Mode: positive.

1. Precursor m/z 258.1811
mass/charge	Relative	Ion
80.9484	0.06
82.0657	0.21	C5H8N+ loss of C7H16N2O3
83.0497	0.29	C5H7O+ loss of C7H17N3O2
84.0813	0.26	C5H10N+ loss of C7H14N2O3
98.0604	0.38	C5H8NO+ loss of C7H16N2O2
115.0755	0.12	C6H11O2+ loss of C6H13N3O
143.0703	0.66	C7H11O3+ loss of C5H13N3
144.0806	0.09	C10H10N+ loss of C2H14N2O3
154.1226	0.91	C9H16NO+ loss of C3H8N2O2
172.1330	0.16	C9H18NO2+ loss of C3H6N2O
181.1334	1.00	C10H17N2O+ loss of C2H7NO2
199.1442	0.45	C10H19N2O2+ loss of C2H5NO
214.1434	0.06	C11H20NO3+ loss of CH4N2
241.1545	0.56	C12H21N2O3+ loss of NH3
Call: Ion C12H24N3O3+, likely [M+NH4]+ of C12H20N2O3; structure open. tR 284 s.

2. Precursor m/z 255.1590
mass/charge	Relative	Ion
125.0597	0.07	C7H9O2+ loss of C7H14O2
125.0966	0.04
135.1167	0.06	C10H15+ loss of C4H8O4
153.0544	0.07	C8H9O3+ loss of C6H14O
154.1226	0.06
155.0698	0.05	C8H11O3+ loss of C6H12O
163.1480	0.15	C12H19+ loss of C2H4O4
167.0701	0.07	C9H11O3+ loss of C5H12O
171.1486	0.06
191.1431	0.12	C13H19O+ loss of CH2O2 + H2O
195.1494	0.07
213.9223	0.15
237.1483	1.00	C14H21O3+ loss of H2O
255.1591	0.31	precursor
Call: Ion C14H23O4+, likely [M+H]+ of C14H22O4; structure open. tR 286 s.

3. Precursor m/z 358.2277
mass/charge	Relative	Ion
105.0701	0.04	C8H9+
117.0698	0.01
144.0807	0.45	C10H10N+
215.1541	0.73	C14H19N2+ loss of C10H9N
248.9003	0.01
293.8991	0.01
358.2274	1.00	precursor
Call: Ion C24H28N3+, likely [M+H]+ of C24H27N3; structure open. tR 292 s.
Possible structures (probability): Nc1cccc(C23CCCC(C2)N(Cc2ccnc4ccccc24)CC3)c1 as [M+H]+ 0.08 | Cc1c(C)[n+](CCc2c[nH]c3ccccc23)c(C)n1CCc1ccccc1 as [M]+ 0.07 | none of these 0.85

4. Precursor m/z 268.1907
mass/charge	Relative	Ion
81.0704	0.08	C6H9+ loss of C9H17NO3
90.9771	0.27
107.0858	0.11	C8H11+ loss of C7H15NO3
149.1323	0.08	C11H17+ loss of C4H9NO3
158.9640	0.07
163.1479	0.17	C12H19+ loss of C3H7NO3
191.1431	0.19	C13H19O+ loss of C2H7NO2
209.1533	0.08	C13H21O2+ loss of C2H5NO
221.9040	0.20
226.1801	0.39	C13H24NO2+ loss of C2H2O
227.1389	0.09
240.1958	0.07	C14H26NO2+ loss of CO
244.9207	0.07
268.1903	1.00	precursor
Call: Composition C15H26NO3+; not identified further. tR 307 s.

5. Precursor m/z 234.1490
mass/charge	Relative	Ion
87.0443	0.02
105.0702	0.29	C8H9+ loss of C6H11NO2
174.1278	0.03
192.1382	1.00	C12H18NO+ loss of C2H2O
234.1489	0.33	precursor
Call: Composition C14H20NO2+; not identified further. tR 312 s.

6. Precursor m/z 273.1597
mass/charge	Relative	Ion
88.0761	0.01
100.0761	0.03
130.0864	0.01
132.0807	0.01
144.0807	1.00	C10H10N+ loss of C6H11NO2
186.0912	0.03
231.1490	0.13	C14H19N2O+ loss of C2H2O
273.1595	0.26	precursor
Call: Ion C16H21N2O2+, likely [M+H]+ of C16H20N2O2; structure open. tR 314 s.

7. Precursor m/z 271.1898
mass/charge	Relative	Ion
81.0703	0.06	C6H9+ loss of C9H18O4
93.0704	0.06	C7H9+ loss of C8H18O4
95.0859	0.09	C7H11+ loss of C8H16O4
107.0858	0.08	C8H11+ loss of C7H16O4
109.1015	0.08	C8H13+ loss of C7H14O4
125.0598	0.12	C7H9O2+ loss of C8H18O2
133.1011	0.09	C10H13+ loss of C5H14O4
135.1169	0.09	C10H15+ loss of C5H12O4
137.0598	0.12	C8H9O2+ loss of C7H18O2
147.1164	0.05	C11H15+ loss of C4H12O4
189.1641	0.06	C14H21+ loss of CH6O4
235.1690	0.30	C15H23O2+ loss of 2 H2O
240.2321	0.05
253.1796	1.00	C15H25O3+ loss of H2O
Call: Ion C15H27O4+, likely [M+H]+ of C15H26O4; structure open. tR 318 s.

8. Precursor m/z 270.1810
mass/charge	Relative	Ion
82.0657	0.19	C5H8N+ loss of C8H16N2O3
83.0497	0.31	C5H7O+ loss of C8H17N3O2
84.0814	0.22	C5H10N+ loss of C8H14N2O3
90.9772	0.03
98.0605	0.33	C5H8NO+ loss of C8H16N2O2
100.0754	0.03
127.0754	0.29	C7H11O2+ loss of C6H13N3O
154.1225	0.87	C9H16NO+ loss of C4H8N2O2
155.0701	1.00	C8H11O3+ loss of C5H13N3
181.1335	1.00	C10H17N2O+ loss of C3H7NO2
223.9014	0.07
226.1441	0.12	C12H20NO3+ loss of CH4N2
229.0813	0.03
253.1547	0.34	C13H21N2O3+ loss of NH3
Call: Ion formula probably C13H24N3O3+. tR 320 s.
Possible structures for C13H25N3O4 [M+H-H2O]+ (probability): 4,4'-(ethyl-2-nitropropane-1,3-diyl)bismorpholine, CCC(CN1CCOCC1)(CN1CCOCC1)[N+](=O)[O-] 0.14 | none of these 0.86

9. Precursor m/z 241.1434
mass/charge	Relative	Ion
83.0133	0.10	C4H3O2+ loss of C9H18O2
83.0497	0.11	C5H7O+ loss of C8H14O3
93.0703	0.12	C7H9+ loss of C6H12O4
95.0860	0.03
97.0652	0.03
111.0807	0.20	C7H11O+ loss of C6H10O3
121.0649	0.04
125.0597	0.02
129.0546	0.10	C6H9O3+ loss of C7H12O
139.0753	0.28	C8H11O2+ loss of C5H10O2
155.0701	0.04	C8H11O3+ loss of C5H10O
167.0701	0.34	C9H11O3+ loss of C4H10O
185.0807	1.00	C9H13O4+ loss of C4H8
241.1432	0.47	precursor
Call: Composition C13H21O4+; not identified further. tR 323 s.

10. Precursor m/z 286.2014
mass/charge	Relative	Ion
83.0133	0.03
83.0497	0.03
93.0703	0.03
95.0859	0.01
111.0807	0.06	C7H11O+ loss of C8H17NO3
121.0648	0.02
129.0547	0.04
139.0753	0.12	C8H11O2+ loss of C7H17NO2
155.0703	0.01
167.0702	0.18
185.0807	0.58	C9H13O4+ loss of C6H15N
241.1432	1.00	C13H21O4+ loss of C2H7N
Call: Composition C15H28NO4+; not identified further. tR 323 s.

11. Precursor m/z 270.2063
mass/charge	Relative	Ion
80.9487	0.08
90.9769	0.07
107.0490	0.08	C7H7O+ loss of C8H21NO2
133.0649	0.12	C9H9O+ loss of C6H19NO2
175.9822	0.06
189.1288	0.09	C13H17O+ loss of C2H11NO2
197.1538	0.18	C12H21O2+ loss of C3H7NO
207.1376	0.09	C13H19O2+ loss of C2H9NO
223.1622	0.06
223.9008	0.08
225.1486	1.00	C13H21O3+ loss of C2H7N
270.2058	0.58	precursor
Call: Composition C15H28NO3+; not identified further. tR 332 s.

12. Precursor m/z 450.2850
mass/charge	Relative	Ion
135.1167	0.05	C10H15+
168.0654	0.05	C8H10NO3+
182.0811	0.44	C9H12NO3+
183.0887	0.06	C9H13NO3+•
208.0965	0.05	C11H14NO3+
222.1122	0.04	C12H16NO3+
280.1542	0.04	C15H22NO4+ loss of C10H18O2
290.1748	0.07	C17H24NO3+ loss of C8H16O3
318.1697	0.06	C18H24NO4+ loss of C7H16O2
318.2069	0.07	C19H28NO3+ loss of C6H12O3
320.2215	0.05	C19H30NO3+ loss of C6H10O3
414.2635	0.19	C25H36NO4+ loss of 2 H2O
432.2740	0.46	C25H38NO5+ loss of H2O
450.2846	1.00	precursor
Call: Composition C25H40NO6+; not identified further. Likely class: Prenol lipids. tR 340 s.

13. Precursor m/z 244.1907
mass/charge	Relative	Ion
93.0705	0.06	C7H9+ loss of C6H17NO3
95.0860	0.09	C7H11+ loss of C6H15NO3
97.0651	0.08	C6H9O+ loss of C7H17NO2
107.0857	0.16	C8H11+ loss of C5H15NO3
119.0857	0.22	C9H11+ loss of C4H15NO3
137.0960	0.10
147.1161	0.06	C11H15+ loss of C2H11NO3
149.1324	0.25	C11H17+ loss of C2H9NO3
163.1483	0.09	C12H19+ loss of CH7NO3
167.1429	0.09	C11H19O+ loss of C2H7NO2
173.1324	0.19	C13H17+ loss of H9NO3
191.1428	0.57	C13H19O+ loss of 2 H2O + NH3
209.1534	1.00	C13H21O2+ loss of H2O + NH3
227.1640	0.59	C13H23O3+ loss of NH3
Call: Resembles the [M+CH3CN+H]+ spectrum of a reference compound (CCCCCCC(O)CC=CC(=O)O, m/z 242.1751); the precursor differs by +H2. Ion C13H26NO3+, neutral C11H22O3. The formula is firmer than the structure. tR 341 s.

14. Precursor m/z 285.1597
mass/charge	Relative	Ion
80.9485	0.04
100.0397	1.00	C4H6NO2+ loss of C13H15N
118.0652	0.04	C8H8N+ loss of C9H13NO2
130.0653	0.05	C9H8N+ loss of C8H13NO2
171.0917	0.02
186.1277	0.35	C13H16N+ loss of C4H5NO2
198.1278	0.17	C14H16N+ loss of C3H5NO2
225.1386	0.08	C15H17N2+ loss of C2H4O2
226.1223	0.11	C15H16NO+ loss of C2H5NO
239.1548	0.02
240.2328	0.02
243.1489	0.21	C15H19N2O+ loss of C2H2O
267.1487	0.02
285.1589	0.06	precursor
Call: Ion C17H21N2O2+, likely [M+H]+ of C17H20N2O2; structure open. tR 344 s.

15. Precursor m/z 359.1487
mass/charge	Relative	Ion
97.0652	0.07	C6H9O+
225.0544	0.13	C14H9O3+ loss of C6H14O3
227.0699	0.06	C14H11O3+ loss of C6H12O3
239.0695	0.03
243.0652	0.18	C14H11O4+ loss of C6H12O2
281.1186	0.02
285.0745	0.02
295.1327	0.06	C19H19O3+ loss of CH2O2 + H2O
299.1282	0.02
306.7086	0.02
306.7518	0.04
306.7834	0.02
323.1277	0.03
341.1380	1.00	C20H21O5+ loss of H2O
Call: Ion C20H23O6+, likely [M+H]+ of C20H22O6; structure open. tR 349 s.

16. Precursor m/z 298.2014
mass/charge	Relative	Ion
90.9773	0.08
119.0857	0.09	C9H11+ loss of C7H17NO4
136.1119	0.22	C9H14N+ loss of C7H14O4
137.0961	0.09	C9H13O+ loss of C7H15NO3
165.0910	0.23	C10H13O2+ loss of C6H15NO2
182.1175	0.37	C10H16NO2+ loss of C6H12O2
183.1020	0.10	C10H15O3+ loss of C6H13NO
211.1690	0.09	C13H23O2+ loss of C3H5NO2
224.1278	0.13	C12H18NO3+ loss of C4H10O
238.1522	0.08
238.1795	0.44	C14H24NO2+ loss of C2H4O2
256.1905	1.00	C14H26NO3+ loss of C2H2O
280.1903	0.13	C16H26NO3+ loss of H2O
298.2010	0.41	precursor
Call: Ion formula probably C16H28NO4+. tR 354 s.

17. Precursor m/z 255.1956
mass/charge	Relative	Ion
81.0704	0.10	C6H9+ loss of C9H18O3
93.0702	0.08	C7H9+ loss of C8H18O3
95.0859	0.14	C7H11+ loss of C8H16O3
107.0857	0.10	C8H11+ loss of C7H16O3
109.1013	0.14	C8H13+ loss of C7H14O3
111.0441	0.05
121.1011	0.06	C9H13+ loss of C6H14O3
125.0599	0.19	C7H9O2+ loss of C8H18O
135.1170	0.11	C10H15+ loss of C5H12O3
139.0755	0.13	C8H11O2+ loss of C7H16O
195.1381	0.17	C12H19O2+ loss of C3H8O
213.9229	0.09
237.1847	1.00	C15H25O2+ loss of H2O
255.1951	0.94	precursor
Call: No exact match. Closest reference: FA 14:1 ([M+H-H2O]+ 209.1900), shifted by +46.0055 (+CH2O2). That gives C15H27O3+. Treat the relationship as a lead only. tR 355 s.

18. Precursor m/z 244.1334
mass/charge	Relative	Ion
118.0653	0.28	C8H8N+ loss of C7H10O2
125.0598	0.06	C7H9O2+ loss of C8H9N
130.0652	0.24	C9H8N+ loss of C6H10O2
135.0440	0.04
153.0543	0.09
158.0601	0.28	C10H8NO+ loss of C5H10O
171.0653	0.20
176.0706	1.00	C10H10NO2+ loss of C5H8
186.1275	0.04	C13H16N+ loss of C2H2O2
198.1277	0.57	C14H16N+ loss of CH2O2
209.1531	0.06
212.1067	0.10	C14H14NO+ loss of CH4O
226.1227	0.25	C15H16NO+ loss of H2O
244.1330	0.71	precursor
Call: Ion C15H18NO2+, likely [M+H]+ of C15H17NO2; structure open. Likely class: Indoles and derivatives. tR 358 s.

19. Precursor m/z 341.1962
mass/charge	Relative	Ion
83.0494	0.08	C5H7O+
101.0601	0.12	C5H9O2+
107.0494	0.42	C7H7O+
119.0705	0.07	C5H11O3+
121.0651	0.02
149.0597	0.38	C9H9O2+ loss of C9H20O4
161.0805	0.04
163.1117	0.28	C11H15O+ loss of C7H14O5
165.1021	0.03
201.1233	0.05
239.1633	0.07	C14H23O3+ loss of C4H6O3
267.1224	1.00	C14H19O5+ loss of C4H10O
285.1340	0.07	C14H21O6+ loss of C4H8
323.1851	0.21	C18H27O5+ loss of H2O
Call: Composition C18H29O6+; not identified further. Likely class: Benzene and substituted derivatives. tR 370 s.

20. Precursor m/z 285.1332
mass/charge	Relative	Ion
80.9484	0.07
83.0498	0.13	C5H7O+
90.9770	0.04
91.0546	0.03
101.0601	0.12	C5H9O2+ loss of C9H12O4
107.0495	1.00	C7H7O+ loss of C7H14O5
109.1021	0.04
119.0706	0.06	C5H11O3+ loss of C9H10O3
121.0650	0.06	C8H9O+ loss of C6H12O5
159.0808	0.07	C11H11O+ loss of C3H10O5
203.9521	0.02
240.1387	0.04
267.1223	0.65	C14H19O5+ loss of H2O
Call: Ion C14H21O6+, likely [M+H]+ of C14H20O6; structure open. Likely class: Fatty Acyls. tR 373 s.
Possible structures for C14H20O6 [M+H]+ (probability): O=C(CCc1ccc(O)cc1)OCC(CO)(CO)CO (in silico) 0.18 | none of these 0.82

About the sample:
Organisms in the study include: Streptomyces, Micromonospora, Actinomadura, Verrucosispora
Acquired on: Q Exactive
Strain: PTE-085
Material: bacterial culture crude extract
Extract: ethyl acetate
Time: 7 days
Method: Q Exactive, C18, positive mode
Medium: medium A1
Title: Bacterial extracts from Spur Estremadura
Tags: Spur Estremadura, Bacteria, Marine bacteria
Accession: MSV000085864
